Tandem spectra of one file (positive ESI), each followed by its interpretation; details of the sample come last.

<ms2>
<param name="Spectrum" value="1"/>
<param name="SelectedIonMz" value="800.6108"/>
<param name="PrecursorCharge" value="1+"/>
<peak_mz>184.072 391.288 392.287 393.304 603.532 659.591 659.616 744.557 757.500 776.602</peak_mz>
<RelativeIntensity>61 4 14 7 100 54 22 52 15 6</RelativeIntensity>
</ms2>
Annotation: The ion is best explained as C45H87NO8P+. Elutes at 470 s.
Peak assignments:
  184.072 = C9H12O4+•
  603.532 = C39H71O4+
  744.557 = C41H79NO8P+ (C4H8 lost)

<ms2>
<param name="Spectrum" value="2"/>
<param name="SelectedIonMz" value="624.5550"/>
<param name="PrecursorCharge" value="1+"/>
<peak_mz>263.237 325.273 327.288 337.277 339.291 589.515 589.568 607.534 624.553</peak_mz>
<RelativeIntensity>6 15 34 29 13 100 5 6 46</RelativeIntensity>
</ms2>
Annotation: Composition C38H74NO5+; not identified further. Elutes at 472 s.
Peak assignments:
  263.237 = C18H31O+
  325.273 = C20H37O3+
  327.288 = C20H39O3+
  337.277 = C24H35N+•
  339.291 = C21H39O3+
  589.515 = C38H69O4+ (H2O + NH3 lost)
  624.553 = C38H74NO5+ precursor

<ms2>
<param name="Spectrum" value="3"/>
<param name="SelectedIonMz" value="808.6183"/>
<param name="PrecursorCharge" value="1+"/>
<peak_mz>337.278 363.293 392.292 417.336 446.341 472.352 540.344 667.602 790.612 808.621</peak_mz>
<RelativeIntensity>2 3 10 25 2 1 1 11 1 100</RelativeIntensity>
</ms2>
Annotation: C47H87NO7P+; most likely C47H86NO7P as [M+H]+. No structure assigned. Class: Glycerophospholipids. Elutes at 481 s.
Peak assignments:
  363.293 = C26H37N+•
  417.336 = C27H45O3+
  446.341 = C24H49NO4P+
  472.352 = C26H51NO4P+
  540.344 = C29H51NO6P+
  667.602 = C45H79O3+
  790.612 = C47H85NO6P+ (H2O lost)
  808.621 = C47H87NO7P+ precursor

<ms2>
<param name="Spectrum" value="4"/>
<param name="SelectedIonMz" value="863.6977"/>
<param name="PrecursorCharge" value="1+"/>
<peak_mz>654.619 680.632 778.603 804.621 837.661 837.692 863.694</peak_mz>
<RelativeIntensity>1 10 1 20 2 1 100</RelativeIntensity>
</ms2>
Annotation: C49H97N2NaO6P+; most likely C49H97N2O6P as [M+Na]+. No structure assigned. Elutes at 490 s.
Peak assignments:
  804.621 = C46H88NNaO6P+ (C3H9N lost)
  863.694 = C49H97N2NaO6P+ precursor

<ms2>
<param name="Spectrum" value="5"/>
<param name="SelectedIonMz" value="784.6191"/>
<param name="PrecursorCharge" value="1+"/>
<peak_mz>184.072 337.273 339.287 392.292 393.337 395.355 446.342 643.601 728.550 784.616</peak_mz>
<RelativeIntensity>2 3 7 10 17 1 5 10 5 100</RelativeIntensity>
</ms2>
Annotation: Composition C45H87NO7P+; not identified further. Class: Glycerophospholipids. Elutes at 492 s.
Peak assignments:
  184.072 = C5H15NO4P+
  337.273 = C21H37O3+
  339.287 = C21H39O3+
  393.337 = C25H45O3+
  643.601 = C43H79O3+
  784.616 = C45H87NO7P+ precursor

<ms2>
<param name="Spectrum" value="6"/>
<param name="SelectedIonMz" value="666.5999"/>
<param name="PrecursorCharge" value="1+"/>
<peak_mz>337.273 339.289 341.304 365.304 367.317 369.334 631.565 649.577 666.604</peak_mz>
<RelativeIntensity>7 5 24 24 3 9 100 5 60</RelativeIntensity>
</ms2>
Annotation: diacylglycerol; DG 38:2; C41H76O5; [M+NH4]+. Sum composition; the individual chains are not resolved. Elutes at 516 s.
Peak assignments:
  337.273 = C21H37O3+
  339.289 = C21H39O3+
  341.304 = C21H41O3+
  365.304 = C23H41O3+
  369.334 = C23H45O3+
  631.565 = C41H75O4+ (H2O + NH3 lost)
  649.577 = C41H77O5+ (NH3 lost)
  666.604 = C41H80NO5+ precursor

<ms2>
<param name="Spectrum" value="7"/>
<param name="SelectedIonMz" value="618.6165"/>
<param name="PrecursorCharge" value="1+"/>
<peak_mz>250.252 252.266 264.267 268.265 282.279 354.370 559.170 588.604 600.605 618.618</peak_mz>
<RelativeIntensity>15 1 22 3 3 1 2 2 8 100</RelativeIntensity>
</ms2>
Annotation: Composition C41H80NO2+; not identified further. Elutes at 525 s.
Peak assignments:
  250.252 = C17H32N+
  264.267 = C18H34N+
  282.279 = C18H36NO+
  588.604 = C40H78NO+ (CH2O lost)
  600.605 = C41H78NO+ (H2O lost)
  618.618 = C41H80NO2+ precursor

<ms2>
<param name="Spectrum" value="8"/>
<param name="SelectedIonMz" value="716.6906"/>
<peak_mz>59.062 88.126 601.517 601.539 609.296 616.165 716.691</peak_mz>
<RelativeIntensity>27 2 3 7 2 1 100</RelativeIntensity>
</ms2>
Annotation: No annotation. Elutes at 559 s.

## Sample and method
Species: Homo sapiens
Sample: material: plasma
Project: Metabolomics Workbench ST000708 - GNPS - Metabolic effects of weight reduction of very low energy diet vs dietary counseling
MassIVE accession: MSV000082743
